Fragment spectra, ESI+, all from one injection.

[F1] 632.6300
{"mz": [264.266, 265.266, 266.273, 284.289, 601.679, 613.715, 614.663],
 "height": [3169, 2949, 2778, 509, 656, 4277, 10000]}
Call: Cer 18:1;O2/24:0, C42H83NO3, [M+H-H2O]+; ceramide by its class-specific fragments. Retention 3438 s.

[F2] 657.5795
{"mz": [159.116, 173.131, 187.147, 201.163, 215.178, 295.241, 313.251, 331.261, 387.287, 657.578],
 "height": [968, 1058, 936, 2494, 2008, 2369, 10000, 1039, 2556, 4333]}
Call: Ion formula C43H77O4+; adduct and structure open. Likely class: Glycerolipids. Retention 3439 s.
Annotated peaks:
- 657.578 = precursor
- 387.287 = C25H39O3+
- 331.261 = C22H35O2+
- 313.251 = C22H33O+
- 295.241 = C22H31+
- 215.178 = C16H23+
- 201.163 = C15H21+
- 187.147 = C14H19+
- 173.131 = C13H17+
- 159.116 = C12H15+

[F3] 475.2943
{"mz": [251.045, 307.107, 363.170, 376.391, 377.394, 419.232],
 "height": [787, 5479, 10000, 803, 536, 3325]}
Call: Ion C28H44O4P+, likely [M+H]+ of C28H43O4P; structure open. Likely class: Organic phosphoric acids and derivatives. Retention 3443 s.
Annotated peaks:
- 419.232 = C24H36O4P+ loss of C4H8
- 363.170 = C20H28O4P+
- 307.107 = C16H20O4P+
- 251.045 = C12H12O4P+
Candidates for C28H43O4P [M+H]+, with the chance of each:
- bis(2,4-ditert-butylphenyl) hydrogen phosphate, CC(C)(C)c1ccc(OP(=O)(O)Oc2ccc(C(C)(C)C)cc2C(C)(C)C)c(C(C)(C)C)c1 (35%)
- not listed (65%)

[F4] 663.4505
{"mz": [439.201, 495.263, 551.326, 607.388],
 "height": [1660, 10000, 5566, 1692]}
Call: C42H63O4P, seen as [M+H]+. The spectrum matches Tris(2,4-di-tert-butylphenyl)phosphate, CC(C)(C)c1ccc(OP(=O)(Oc2ccc(C(C)(C)C)cc2C(C)(C)C)Oc2ccc(C(C)(C)C)cc2C(C)(C)C)c(C(C)(C)C)c1 (MSI level 2). Isomers are not excluded. Class: Organic acids and derivatives / Organic phosphoric acids and derivatives. Retention 3435 s.
Annotated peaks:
- 607.388 = C38H56O4P+ loss of C4H8
- 551.326 = C34H48O4P+
- 495.263 = C30H40O4P+
- 439.201 = C26H32O4P+

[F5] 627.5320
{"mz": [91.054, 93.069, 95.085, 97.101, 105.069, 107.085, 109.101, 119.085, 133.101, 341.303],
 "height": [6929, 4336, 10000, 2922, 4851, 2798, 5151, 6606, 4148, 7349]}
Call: Ion C41H71O4+, likely [M+H-H2O]+ of C41H72O5; structure open. Likely class: Glycerolipids. Retention 3421 s.
Annotated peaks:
- 341.303 = C21H41O3+
- 133.101 = C10H13+
- 119.085 = C9H11+
- 109.101 = C8H13+
- 107.085 = C8H11+
- 105.069 = C8H9+
- 97.101 = C7H13+
- 95.085 = C7H11+
- 93.069 = C7H9+
- 91.054 = C7H7+

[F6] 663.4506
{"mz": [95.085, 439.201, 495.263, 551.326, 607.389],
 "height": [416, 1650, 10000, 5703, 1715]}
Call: Tris(2,4-di-tert-butylphenyl)phosphate, C42H63O4P, [M+H]+, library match (level 2). SMILES CC(C)(C)c1ccc(OP(=O)(Oc2ccc(C(C)(C)C)cc2C(C)(C)C)Oc2ccc(C(C)(C)C)cc2C(C)(C)C)c(C(C)(C)C)c1 Regioisomers cannot be ruled out by MS2. (Organic acids and derivatives / Organic phosphoric acids and derivatives). Retention 3499 s.
Annotated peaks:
- 607.389 = C38H56O4P+ loss of C4H8
- 551.326 = C34H48O4P+
- 495.263 = C30H40O4P+
- 439.201 = C26H32O4P+

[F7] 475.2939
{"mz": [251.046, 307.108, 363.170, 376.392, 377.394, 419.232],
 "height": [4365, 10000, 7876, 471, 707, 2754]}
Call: Ion C28H44O4P+, likely [M+H]+ of C28H43O4P; structure open. Likely class: Organic phosphoric acids and derivatives. Retention 3508 s.
Annotated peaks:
- 419.232 = C24H36O4P+ loss of C4H8
- 363.170 = C20H28O4P+
- 307.108 = C16H20O4P+
- 251.046 = C12H12O4P+
Candidates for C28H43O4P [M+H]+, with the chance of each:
- bis(2,4-ditert-butylphenyl) hydrogen phosphate, CC(C)(C)c1ccc(OP(=O)(O)Oc2ccc(C(C)(C)C)cc2C(C)(C)C)c(C(C)(C)C)c1 (35%)
- not listed (65%)

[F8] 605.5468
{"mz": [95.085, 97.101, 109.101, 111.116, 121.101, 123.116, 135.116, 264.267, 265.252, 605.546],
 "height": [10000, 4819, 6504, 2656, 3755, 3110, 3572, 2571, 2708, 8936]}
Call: Ion C39H73O4+, likely [M+H-H2O]+ of C39H74O5; structure open. Likely class: Glycerolipids. Retention 3537 s.
Annotated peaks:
- 605.546 = precursor
- 265.252 = C18H33O+
- 135.116 = C10H15+
- 123.116 = C9H15+
- 121.101 = C9H13+
- 111.116 = C8H15+
- 109.101 = C8H13+
- 97.101 = C7H13+
- 95.085 = C7H11+

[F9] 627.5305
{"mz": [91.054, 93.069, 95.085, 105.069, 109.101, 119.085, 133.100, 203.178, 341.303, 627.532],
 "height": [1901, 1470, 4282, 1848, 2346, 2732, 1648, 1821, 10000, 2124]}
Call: Ion C41H71O4+, likely [M+H-H2O]+ of C41H72O5; structure open. Likely class: Glycerolipids. Retention 3483 s.
Annotated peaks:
- 627.532 = precursor
- 341.303 = C21H41O3+
- 203.178 = C15H23+
- 133.100 = C10H13+
- 119.085 = C9H11+
- 109.101 = C8H13+
- 105.069 = C8H9+
- 95.085 = C7H11+
- 93.069 = C7H9+
- 91.054 = C7H7+

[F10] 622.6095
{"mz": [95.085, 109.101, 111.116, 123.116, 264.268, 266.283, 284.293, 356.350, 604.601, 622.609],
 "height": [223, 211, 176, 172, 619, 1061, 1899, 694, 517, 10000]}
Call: Ion C40H80NO3+, likely [M+H]+ of C40H79NO3; structure open. Likely class: Sphingolipids. Retention 3482 s.
Annotated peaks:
- 622.609 = precursor
- 604.601 = C40H78NO2+ loss of H2O
- 356.350 = C22H46NO2+
- 284.293 = C18H38NO+
- 266.283 = C18H36N+
- 264.268 = C18H34N+
- 123.116 = C9H15+
- 111.116 = C8H15+
- 109.101 = C8H13+
- 95.085 = C7H11+

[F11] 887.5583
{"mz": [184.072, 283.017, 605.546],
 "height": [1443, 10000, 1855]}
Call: Ion C45H85NaO13P+, likely [M+Na]+ of C45H85O13P; structure open. Likely class: Glycerophospholipids. Retention 3541 s.
Annotated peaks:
- 283.017 = C6H13NaO9P+
- 184.072 = C9H12O4+•

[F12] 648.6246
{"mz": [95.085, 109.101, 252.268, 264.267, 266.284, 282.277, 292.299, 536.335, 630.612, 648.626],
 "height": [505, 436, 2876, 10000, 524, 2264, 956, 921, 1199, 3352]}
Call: Level 3: Cer 18:1;O2/24:1 | C42H81NO3 | [M+H]+. Double-bond positions are not determined. Retention 3478 s.
Annotated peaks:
- 648.626 = precursor
- 292.299 = C20H38N+
- 282.277 = C18H36NO+
- 266.284 = C18H36N+
- 264.267 = C18H34N+
- 252.268 = C17H34N+
- 109.101 = C8H13+
- 95.085 = C7H11+

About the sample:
Source: Homo sapiens
MS platform: LTQ Orbitrap Velos
Preparation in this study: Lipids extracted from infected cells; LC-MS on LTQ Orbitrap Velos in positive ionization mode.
Strain: 2B4
Material: cells
Dose: MOI 5
Treatment: mock infection
Time: 72 h post-infection
Method: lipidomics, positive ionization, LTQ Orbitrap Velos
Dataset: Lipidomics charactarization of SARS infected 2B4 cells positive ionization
